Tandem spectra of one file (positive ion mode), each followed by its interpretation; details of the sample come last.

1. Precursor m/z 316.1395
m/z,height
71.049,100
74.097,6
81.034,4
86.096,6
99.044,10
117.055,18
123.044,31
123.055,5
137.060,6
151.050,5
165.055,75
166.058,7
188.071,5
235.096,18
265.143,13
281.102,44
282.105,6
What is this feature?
Ion C14H22NO7+, likely [M+NH4]+ of C14H18O7; structure open. tR 2.8 min.
Assigned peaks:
- 281.102 C14H17O6+ (loss of H2O + NH3)
- 235.096 C13H15O4+ (loss of CH7NO3)
- 188.071 C11H10NO2+
- 165.055 C9H9O3+
- 137.060 C8H9O2+
- 123.044 C7H7O2+
- 117.055 C5H9O3+
- 99.044 C5H7O2+
- 81.034 C5H5O+
- 71.049 C4H7O+

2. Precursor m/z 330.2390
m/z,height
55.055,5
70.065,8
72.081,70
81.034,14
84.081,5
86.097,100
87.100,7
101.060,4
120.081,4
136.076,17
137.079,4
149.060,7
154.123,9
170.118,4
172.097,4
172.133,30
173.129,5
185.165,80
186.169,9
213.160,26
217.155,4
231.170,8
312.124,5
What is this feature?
Ion C16H32N3O4+, likely [M+H]+ of C16H31N3O4; structure open. tR 2.4 min.
Assigned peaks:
- 231.170 C11H23N2O3+ (loss of C5H9NO)
- 217.155 C10H21N2O3+
- 213.160 C11H21N2O2+
- 185.165 C10H21N2O+
- 173.129 C8H17N2O2+
- 172.133 C9H18NO2+
- 172.097 C8H14NO3+
- 170.118 C9H16NO2+
- 154.123 C9H16NO+
- 149.060 C9H9O2+
- 136.076 C8H10NO+
- 120.081 C8H10N+
- 101.060 C5H9O2+
- 86.097 C5H12N+
- 84.081 C5H10N+
- 81.034 C5H5O+
- 72.081 C4H10N+
- 70.065 C4H8N+
- 55.055 C4H7+

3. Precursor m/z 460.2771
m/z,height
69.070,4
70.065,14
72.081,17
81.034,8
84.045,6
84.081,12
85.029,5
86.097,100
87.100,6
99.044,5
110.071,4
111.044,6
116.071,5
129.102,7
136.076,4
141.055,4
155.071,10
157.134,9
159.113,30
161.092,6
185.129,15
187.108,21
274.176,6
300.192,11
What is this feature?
Ion C20H38N5O7+, likely [M+H]+ of C20H37N5O7; structure open. Class: Carboxylic acids and derivatives. tR 2.2 min.
Possible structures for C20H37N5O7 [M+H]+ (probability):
- CCC(C)C(NC(=O)C(NC(=O)C(N)CO)C(C)C)C(=O)NC(C)C(=O)NC(C)C(=O)O (in silico) 11%
- not listed 89%
Assigned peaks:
- 300.192 C14H26N3O4+
- 274.176 C12H24N3O4+
- 187.108 C8H15N2O3+
- 185.129 C9H17N2O2+
- 161.092 C6H13N2O3+
- 159.113 C7H15N2O2+
- 157.134 C8H17N2O+
- 155.071 C8H11O3+
- 141.055 C7H9O3+
- 136.076 C8H10NO+
- 129.102 C6H13N2O+
- 116.071 C5H10NO2+
- 111.044 C6H7O2+
- 110.071 C5H8N3+
- 99.044 C5H7O2+
- 86.097 C5H12N+
- 85.029 C4H5O2+
- 84.081 C5H10N+
- 84.045 C4H6NO+
- 81.034 C5H5O+
- 72.081 C4H10N+
- 70.065 C4H8N+
- 69.070 C5H9+

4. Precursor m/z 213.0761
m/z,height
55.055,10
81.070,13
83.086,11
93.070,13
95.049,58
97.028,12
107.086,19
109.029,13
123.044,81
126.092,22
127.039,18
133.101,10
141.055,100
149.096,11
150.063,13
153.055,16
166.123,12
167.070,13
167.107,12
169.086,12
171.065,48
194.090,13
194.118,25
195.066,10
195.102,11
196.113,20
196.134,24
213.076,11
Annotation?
Ion C10H13O5+, likely [M+H]+ of C10H12O5; structure open. tR 2.7 min.
Assigned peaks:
- 213.076 C10H13O5+ (precursor)
- 195.066 C10H11O4+ (loss of H2O)
- 171.065 C8H11O4+ (loss of C2H2O)
- 169.086 C9H13O3+ (loss of CO2)
- 167.070 C9H11O3+ (loss of CH2O2)
- 153.055 C8H9O3+ (loss of C2H4O2)
- 141.055 C7H9O3+ (loss of C3H4O2)
- 127.039 C6H7O3+ (loss of C4H6O2)
- 123.044 C7H7O2+ (loss of C3H6O3)
- 109.029 C6H5O2+
- 107.086 C8H11+
- 97.028 C5H5O2+
- 95.049 C6H7O+
- 93.070 C7H9+
- 83.086 C6H11+
- 81.070 C6H9+
- 55.055 C4H7+

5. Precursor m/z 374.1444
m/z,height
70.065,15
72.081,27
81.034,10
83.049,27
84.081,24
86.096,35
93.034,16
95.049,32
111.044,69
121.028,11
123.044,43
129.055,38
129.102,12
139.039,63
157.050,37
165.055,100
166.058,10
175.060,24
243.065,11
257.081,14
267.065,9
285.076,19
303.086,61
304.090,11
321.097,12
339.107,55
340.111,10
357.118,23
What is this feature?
Ion formula C16H24NO9+; adduct and structure open. Class: Organooxygen compounds. tR 2.1 min.
Assigned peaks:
- 357.118 C16H21O9+ (loss of NH3)
- 339.107 C16H19O8+ (loss of H2O + NH3)
- 321.097 C16H17O7+ (loss of 2 H2O + NH3)
- 303.086 C16H15O6+ (loss of H9NO3)
- 285.076 C16H13O5+ (loss of H11NO4)
- 257.081 C15H13O4+
- 243.065 C14H11O4+
- 175.060 C7H11O5+
- 165.055 C9H9O3+
- 157.050 C7H9O4+
- 139.039 C7H7O3+
- 129.055 C6H9O3+
- 123.044 C7H7O2+
- 121.028 C7H5O2+
- 111.044 C6H7O2+
- 95.049 C6H7O+
- 93.034 C6H5O+
- 83.049 C5H7O+
- 81.034 C5H5O+

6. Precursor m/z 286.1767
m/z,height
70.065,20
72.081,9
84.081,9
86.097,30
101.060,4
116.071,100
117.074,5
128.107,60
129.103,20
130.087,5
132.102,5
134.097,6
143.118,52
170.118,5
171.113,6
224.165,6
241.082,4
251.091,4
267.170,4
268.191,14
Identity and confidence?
Ion C13H24N3O4+, likely [M+H]+ of C13H23N3O4; structure open. Class: Carboxylic acids and derivatives. tR 2.1 min.
Possible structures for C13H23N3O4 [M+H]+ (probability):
- Gly-Ile-Pro, CCC(C)C(NC(=O)CN)C(=O)N1CCCC1C(=O)O 50%
- Gly-Leu-Pro, CC(C)CC(NC(=O)CN)C(=O)N1CCCC1C(=O)O 7%
- not listed 43%
Assigned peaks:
- 171.113 C8H15N2O2+
- 170.118 C9H16NO2+
- 143.118 C7H15N2O+
- 134.097 C9H12N+
- 132.102 C6H14NO2+
- 130.087 C6H12NO2+
- 129.103 C6H13N2O+
- 128.107 C7H14NO+
- 116.071 C5H10NO2+
- 101.060 C5H9O2+
- 86.097 C5H12N+
- 84.081 C5H10N+
- 72.081 C4H10N+
- 70.065 C4H8N+

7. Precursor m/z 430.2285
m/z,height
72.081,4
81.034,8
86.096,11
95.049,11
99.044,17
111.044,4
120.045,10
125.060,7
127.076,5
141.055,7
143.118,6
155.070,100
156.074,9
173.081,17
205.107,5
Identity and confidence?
Ion C17H36NO11+, likely [M+NH4]+ of C17H32O11; structure open. tR 2.2 min.
Assigned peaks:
- 205.107 C9H17O5+
- 173.081 C8H13O4+
- 155.070 C8H11O3+
- 141.055 C7H9O3+
- 127.076 C7H11O2+
- 125.060 C7H9O2+
- 111.044 C6H7O2+
- 99.044 C5H7O2+
- 95.049 C6H7O+
- 81.034 C5H5O+

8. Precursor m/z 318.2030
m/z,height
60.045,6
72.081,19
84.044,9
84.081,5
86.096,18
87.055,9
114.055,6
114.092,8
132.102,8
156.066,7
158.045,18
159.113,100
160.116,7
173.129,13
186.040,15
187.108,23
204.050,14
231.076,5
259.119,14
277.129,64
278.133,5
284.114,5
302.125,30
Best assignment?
Ion C14H28N3O5+, likely [M+H]+ of C14H27N3O5; structure open. Class: Carboxylic acids and derivatives. tR 2.0 min.
Possible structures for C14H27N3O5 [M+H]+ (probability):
- Ser-Val-Leu, CC(C)CC(NC(=O)C(NC(=O)C(N)CO)C(C)C)C(=O)O 6%
- Ser-Val-Ile, CCC(C)C(NC(=O)C(NC(=O)C(N)CO)C(C)C)C(=O)O 6%
- not listed 88%
Assigned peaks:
- 187.108 C8H15N2O3+
- 173.129 C8H17N2O2+
- 159.113 C7H15N2O2+
- 158.045 C6H8NO4+
- 156.066 C7H10NO3+
- 132.102 C6H14NO2+
- 114.092 C6H12NO+
- 114.055 C5H8NO2+
- 87.055 C3H7N2O+
- 86.096 C5H12N+
- 84.081 C5H10N+
- 84.044 C4H6NO+
- 72.081 C4H10N+
- 60.045 C2H6NO+

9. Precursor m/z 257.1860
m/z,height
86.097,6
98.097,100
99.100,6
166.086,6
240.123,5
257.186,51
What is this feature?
Ion C13H25N2O3+, likely [M+H]+ of C13H24N2O3; structure open. Class: Carboxylic acids and derivatives. tR 2.0 min.
Assigned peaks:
- 257.186 C13H25N2O3+ (precursor)
- 98.097 C6H12N+
- 86.097 C5H12N+

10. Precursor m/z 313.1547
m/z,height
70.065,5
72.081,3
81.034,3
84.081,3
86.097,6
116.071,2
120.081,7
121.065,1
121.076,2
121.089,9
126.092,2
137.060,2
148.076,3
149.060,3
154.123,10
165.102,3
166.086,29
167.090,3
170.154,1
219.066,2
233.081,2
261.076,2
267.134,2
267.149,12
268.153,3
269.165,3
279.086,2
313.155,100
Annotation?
Ion C18H21N2O3+, likely [M+H]+ of C18H20N2O3; structure open. tR 2.5 min.
Possible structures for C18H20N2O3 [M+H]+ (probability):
- Phe-Phe, NC(Cc1ccccc1)C(=O)NC(Cc1ccccc1)C(=O)O 28%
- not listed 72%
Assigned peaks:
- 313.155 C18H21N2O3+ (precursor)
- 269.165 C17H21N2O+ (loss of CO2)
- 267.149 C17H19N2O+ (loss of CH2O2)
- 166.086 C9H12NO2+
- 165.102 C9H13N2O+
- 154.123 C9H16NO+
- 149.060 C9H9O2+
- 148.076 C9H10NO+
- 137.060 C8H9O2+
- 126.092 C7H12NO+
- 121.089 C8H11N+•
- 121.076 C7H9N2+
- 121.065 C8H9O+
- 120.081 C8H10N+
- 116.071 C5H10NO2+
- 86.097 C5H12N+
- 84.081 C5H10N+
- 81.034 C5H5O+
- 72.081 C4H10N+
- 70.065 C4H8N+

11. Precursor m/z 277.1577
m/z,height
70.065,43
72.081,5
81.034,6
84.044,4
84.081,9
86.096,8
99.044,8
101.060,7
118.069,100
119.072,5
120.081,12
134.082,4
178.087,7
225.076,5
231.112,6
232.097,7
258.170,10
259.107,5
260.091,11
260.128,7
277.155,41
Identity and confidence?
Ion C12H25N2O3S+, likely [M+H]+ of C12H24N2O3S; structure open. Class: Carboxylic acids and derivatives. tR 2.2 min.
Assigned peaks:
- 277.155 C12H25N2O3S+ (precursor)
- 134.082 C5H12NO3+
- 120.081 C8H10N+
- 118.069 C5H12NS+
- 101.060 C5H9O2+
- 99.044 C5H7O2+
- 86.096 C5H12N+
- 84.081 C5H10N+
- 84.044 C4H6NO+
- 81.034 C5H5O+
- 72.081 C4H10N+
- 70.065 C4H8N+

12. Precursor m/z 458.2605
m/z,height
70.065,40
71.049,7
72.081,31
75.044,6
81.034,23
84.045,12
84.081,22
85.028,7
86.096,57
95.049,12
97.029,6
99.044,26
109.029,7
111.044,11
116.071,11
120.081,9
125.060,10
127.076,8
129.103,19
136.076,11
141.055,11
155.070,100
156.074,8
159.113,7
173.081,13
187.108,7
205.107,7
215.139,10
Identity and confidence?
Ion formula C19H40NO11+; adduct and structure open. Class: Organooxygen compounds. tR 2.2 min.
Assigned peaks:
- 205.107 C9H17O5+
- 173.081 C8H13O4+
- 155.070 C8H11O3+
- 141.055 C7H9O3+
- 127.076 C7H11O2+
- 125.060 C7H9O2+
- 111.044 C6H7O2+
- 109.029 C6H5O2+
- 99.044 C5H7O2+
- 97.029 C5H5O2+
- 95.049 C6H7O+
- 85.028 C4H5O2+
- 81.034 C5H5O+
- 75.044 C3H7O2+
- 71.049 C4H7O+

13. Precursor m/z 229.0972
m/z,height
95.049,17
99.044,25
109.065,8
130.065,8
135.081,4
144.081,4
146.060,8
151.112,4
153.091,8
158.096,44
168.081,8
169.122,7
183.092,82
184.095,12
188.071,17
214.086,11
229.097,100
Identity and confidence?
Ion formula C13H13N2O2+; adduct and structure open. tR 2.3 min.
Assigned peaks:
- 229.097 C13H13N2O2+ (precursor)
- 188.071 C11H10NO2+ (loss of C2H3N)
- 183.092 C12H11N2+ (loss of CH2O2)
- 168.081 C12H10N+ (loss of CH3NO2)
- 158.096 C11H12N+ (loss of C2HNO2)
- 146.060 C9H8NO+ (loss of C4H5NO)
- 144.081 C10H10N+ (loss of C3H3NO2)
- 135.081 C9H11O+ (loss of C4H2N2O)
- 130.065 C9H8N+ (loss of C4H5NO2)
- 109.065 C7H9O+
- 99.044 C5H7O2+
- 95.049 C6H7O+

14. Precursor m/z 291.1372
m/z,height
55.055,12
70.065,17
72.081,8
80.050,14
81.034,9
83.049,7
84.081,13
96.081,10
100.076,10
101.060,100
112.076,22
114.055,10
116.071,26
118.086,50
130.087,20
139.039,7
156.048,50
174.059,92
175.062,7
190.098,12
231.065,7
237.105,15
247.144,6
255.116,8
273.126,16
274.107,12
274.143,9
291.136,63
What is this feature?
Level 4: C12H22N2O4S | [M+H]+. tR 2.1 min.
Assigned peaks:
- 291.136 C12H23N2O4S+ (precursor)
- 273.126 C12H21N2O3S+ (loss of H2O)
- 255.116 C12H19N2O2S+ (loss of 2 H2O)
- 237.105 C12H17N2OS+ (loss of 3 H2O)
- 174.059 C7H12NO2S+
- 156.048 C7H10NOS+
- 139.039 C7H7O3+
- 130.087 C6H12NO2+
- 118.086 C5H12NO2+
- 116.071 C5H10NO2+
- 114.055 C5H8NO2+
- 112.076 C6H10NO+
- 101.060 C5H9O2+
- 100.076 C5H10NO+
- 96.081 C6H10N+
- 84.081 C5H10N+
- 83.049 C5H7O+
- 81.034 C5H5O+
- 80.050 C5H6N+
- 72.081 C4H10N+
- 70.065 C4H8N+
- 55.055 C4H7+

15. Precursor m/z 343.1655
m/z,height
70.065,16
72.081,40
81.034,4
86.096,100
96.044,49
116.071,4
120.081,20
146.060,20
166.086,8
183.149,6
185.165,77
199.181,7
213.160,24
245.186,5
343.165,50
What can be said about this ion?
Formula C19H22N2O4 ([M+H]+), rings plus double bonds: 10. No structure assigned. tR 2.6 min.
Assigned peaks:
- 343.165 C19H23N2O4+ (precursor)
- 166.086 C9H12NO2+
- 146.060 C9H8NO+
- 120.081 C8H10N+
- 116.071 C5H10NO2+
- 96.044 C5H6NO+
- 86.096 C5H12N+
- 81.034 C5H5O+
- 72.081 C4H10N+
- 70.065 C4H8N+

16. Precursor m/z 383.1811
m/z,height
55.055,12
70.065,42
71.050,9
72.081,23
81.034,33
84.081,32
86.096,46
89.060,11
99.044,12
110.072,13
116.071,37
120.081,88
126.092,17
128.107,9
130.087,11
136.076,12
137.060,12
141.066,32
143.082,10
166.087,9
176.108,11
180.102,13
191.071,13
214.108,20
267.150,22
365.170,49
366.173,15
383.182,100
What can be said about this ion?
Level 4: C18H26N2O7 | [M+H]+. tR 2.6 min.
Assigned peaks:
- 383.182 C18H27N2O7+ (precursor)
- 365.170 C18H25N2O6+ (loss of H2O)
- 267.150 C17H19N2O+
- 214.108 C10H16NO4+
- 191.071 C11H11O3+
- 180.102 C10H14NO2+
- 176.108 C11H14NO+
- 166.087 C9H12NO2+
- 143.082 C6H11N2O2+
- 141.066 C6H9N2O2+
- 137.060 C8H9O2+
- 136.076 C8H10NO+
- 130.087 C6H12NO2+
- 128.107 C7H14NO+
- 126.092 C7H12NO+
- 120.081 C8H10N+
- 116.071 C5H10NO2+
- 99.044 C5H7O2+
- 89.060 C4H9O2+
- 86.096 C5H12N+
- 84.081 C5H10N+
- 81.034 C5H5O+
- 72.081 C4H10N+
- 71.050 C4H7O+
- 70.065 C4H8N+
- 55.055 C4H7+

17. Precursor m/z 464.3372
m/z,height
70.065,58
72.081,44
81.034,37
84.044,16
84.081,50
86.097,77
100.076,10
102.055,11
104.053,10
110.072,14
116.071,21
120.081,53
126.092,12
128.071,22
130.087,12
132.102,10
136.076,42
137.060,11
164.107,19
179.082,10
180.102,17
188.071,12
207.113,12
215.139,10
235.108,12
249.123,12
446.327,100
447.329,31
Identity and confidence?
Ion formula C27H46NO5+; adduct and structure open. tR 2.7 min.
Assigned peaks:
- 446.327 C27H44NO4+ (loss of H2O)
- 188.071 C11H10NO2+
- 180.102 C10H14NO2+
- 164.107 C10H14NO+
- 137.060 C8H9O2+
- 136.076 C8H10NO+
- 132.102 C6H14NO2+
- 130.087 C6H12NO2+
- 128.071 C6H10NO2+
- 126.092 C7H12NO+
- 120.081 C8H10N+
- 116.071 C5H10NO2+
- 102.055 C4H8NO2+
- 100.076 C5H10NO+
- 86.097 C5H12N+
- 84.081 C5H10N+
- 84.044 C4H6NO+
- 81.034 C5H5O+
- 72.081 C4H10N+
- 70.065 C4H8N+

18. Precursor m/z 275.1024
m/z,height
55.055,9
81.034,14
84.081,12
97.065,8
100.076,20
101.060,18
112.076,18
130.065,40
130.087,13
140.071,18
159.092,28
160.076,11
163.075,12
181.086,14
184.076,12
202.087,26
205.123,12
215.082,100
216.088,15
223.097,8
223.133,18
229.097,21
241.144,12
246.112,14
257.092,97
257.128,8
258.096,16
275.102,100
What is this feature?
Ion C14H15N2O4+, likely [M+H]+ of C14H14N2O4; structure open. tR 2.5 min.
Assigned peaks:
- 275.102 C14H15N2O4+ (precursor)
- 257.092 C14H13N2O3+ (loss of H2O)
- 229.097 C13H13N2O2+ (loss of CH2O2)
- 215.082 C12H11N2O2+ (loss of C2H4O2)
- 202.087 C12H12NO2+ (loss of C2H3NO2)
- 184.076 C12H10NO+ (loss of C2H5NO3)
- 181.086 C10H13O3+ (loss of C4H2N2O)
- 163.075 C10H11O2+
- 160.076 C10H10NO+
- 159.092 C10H11N2+
- 140.071 C7H10NO2+
- 130.065 C9H8N+
- 112.076 C6H10NO+
- 101.060 C5H9O2+
- 100.076 C5H10NO+
- 97.065 C6H9O+
- 84.081 C5H10N+
- 81.034 C5H5O+
- 55.055 C4H7+

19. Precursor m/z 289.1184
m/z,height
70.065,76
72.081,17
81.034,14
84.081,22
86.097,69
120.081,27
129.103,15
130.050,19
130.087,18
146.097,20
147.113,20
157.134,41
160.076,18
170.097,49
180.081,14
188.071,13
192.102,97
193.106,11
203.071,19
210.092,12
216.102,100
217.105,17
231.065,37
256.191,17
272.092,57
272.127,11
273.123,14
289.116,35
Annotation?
Ion formula C15H17N2O4+; adduct and structure open. tR 2.4 min.
Assigned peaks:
- 289.116 C15H17N2O4+ (precursor)
- 272.092 C15H14NO4+ (loss of NH3)
- 231.065 C13H11O4+ (loss of C2H6N2)
- 216.102 C13H14NO2+ (loss of C2H3NO2)
- 210.092 C14H12NO+ (loss of CH5NO3)
- 203.071 C12H11O3+ (loss of C3H6N2O)
- 192.102 C11H14NO2+ (loss of C4H3NO2)
- 188.071 C11H10NO2+
- 180.081 C13H10N+
- 170.097 C12H12N+
- 160.076 C10H10NO+
- 146.097 C10H12N+
- 130.087 C6H12NO2+
- 130.050 C5H8NO3+
- 120.081 C8H10N+
- 86.097 C5H12N+
- 84.081 C5H10N+
- 81.034 C5H5O+
- 72.081 C4H10N+
- 70.065 C4H8N+

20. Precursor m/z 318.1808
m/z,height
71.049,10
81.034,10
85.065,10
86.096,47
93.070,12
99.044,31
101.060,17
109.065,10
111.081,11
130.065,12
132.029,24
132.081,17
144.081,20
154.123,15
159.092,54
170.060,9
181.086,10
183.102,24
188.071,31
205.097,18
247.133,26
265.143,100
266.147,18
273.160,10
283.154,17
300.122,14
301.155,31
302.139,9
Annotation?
Ion C17H24N3O3+, likely [M+H]+ of C17H23N3O3; structure open. tR 2.7 min.
Possible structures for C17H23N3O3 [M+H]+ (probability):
- CC(C)CC(NC(=O)C(N)Cc1c[nH]c2ccccc12)C(=O)O 19%
- tryptophylisoleucine, CCC(C)C(NC(=O)C(N)Cc1c[nH]c2ccccc12)C(=O)O 8%
- not listed 73%
Assigned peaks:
- 301.155 C17H21N2O3+ (loss of NH3)
- 273.160 C16H21N2O2+ (loss of CH3NO)
- 265.143 C13H19N3O3+•
- 247.133 C15H19O3+ (loss of C2H5N3)
- 205.097 C11H13N2O2+
- 188.071 C11H10NO2+
- 183.102 C10H15O3+
- 181.086 C10H13O3+
- 170.060 C11H8NO+
- 159.092 C10H11N2+
- 154.123 C9H16NO+
- 144.081 C10H10N+
- 132.081 C9H10N+
- 130.065 C9H8N+
- 111.081 C7H11O+
- 109.065 C7H9O+
- 101.060 C5H9O2+
- 99.044 C5H7O2+
- 93.070 C7H9+
- 86.096 C5H12N+
- 85.065 C5H9O+
- 81.034 C5H5O+
- 71.049 C4H7O+

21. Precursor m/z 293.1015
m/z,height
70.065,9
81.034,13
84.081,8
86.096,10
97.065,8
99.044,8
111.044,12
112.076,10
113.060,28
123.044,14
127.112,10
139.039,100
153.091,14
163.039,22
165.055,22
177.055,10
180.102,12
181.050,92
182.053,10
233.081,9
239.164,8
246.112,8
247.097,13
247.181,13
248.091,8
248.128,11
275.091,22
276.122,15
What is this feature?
C15H17O6+ fits the precursor and fragments; [M+H]+ of C15H16O6. Structure not assigned. tR 2.7 min.
Assigned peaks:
- 275.091 C15H15O5+ (loss of H2O)
- 247.097 C14H15O4+ (loss of CH2O2)
- 233.081 C13H13O4+ (loss of C2H4O2)
- 181.050 C9H9O4+
- 177.055 C10H9O3+
- 165.055 C9H9O3+
- 163.039 C9H7O3+
- 153.091 C9H13O2+
- 139.039 C7H7O3+
- 123.044 C7H7O2+
- 113.060 C6H9O2+
- 111.044 C6H7O2+
- 99.044 C5H7O2+
- 97.065 C6H9O+
- 81.034 C5H5O+

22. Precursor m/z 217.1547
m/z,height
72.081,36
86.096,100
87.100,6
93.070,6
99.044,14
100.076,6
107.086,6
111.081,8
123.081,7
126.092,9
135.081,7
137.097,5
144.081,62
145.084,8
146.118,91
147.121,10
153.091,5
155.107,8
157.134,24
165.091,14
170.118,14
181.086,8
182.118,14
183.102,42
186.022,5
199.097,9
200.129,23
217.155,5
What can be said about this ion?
Ion C10H21N2O3+, likely [M+H]+ of C10H20N2O3; structure open. Class: Carboxylic acids and derivatives. tR 2.0 min.
Possible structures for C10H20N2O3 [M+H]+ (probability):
- COC(=O)C(CC(C)C)NC(=O)C(C)N (in silico) 7%
- CCC(C)C(NC(=O)C(C)N)C(=O)OC (in silico) 3%
- not listed 90%
Assigned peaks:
- 217.155 C10H21N2O3+ (precursor)
- 200.129 C10H18NO3+ (loss of NH3)
- 182.118 C10H16NO2+ (loss of H2O + NH3)
- 170.118 C9H16NO2+ (loss of CH5NO)
- 157.134 C8H17N2O+ (loss of C2H4O2)
- 155.107 C9H15O2+ (loss of CH6N2O)
- 153.091 C9H13O2+ (loss of CH8N2O)
- 146.118 C7H16NO2+ (loss of C3H5NO)
- 137.097 C9H13O+ (loss of CH8N2O2)
- 135.081 C9H11O+ (loss of CH10N2O2)
- 126.092 C7H12NO+ (loss of C3H9NO2)
- 123.081 C8H11O+ (loss of C2H10N2O2)
- 111.081 C7H11O+
- 107.086 C8H11+
- 100.076 C5H10NO+
- 99.044 C5H7O2+
- 93.070 C7H9+
- 86.096 C5H12N+
- 72.081 C4H10N+

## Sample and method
Species: Homo sapiens
Acquired on: Q Exactive
Study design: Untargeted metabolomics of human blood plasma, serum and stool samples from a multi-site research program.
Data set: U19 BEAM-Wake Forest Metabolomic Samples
Keywords: Serum, Plasma, Fecal
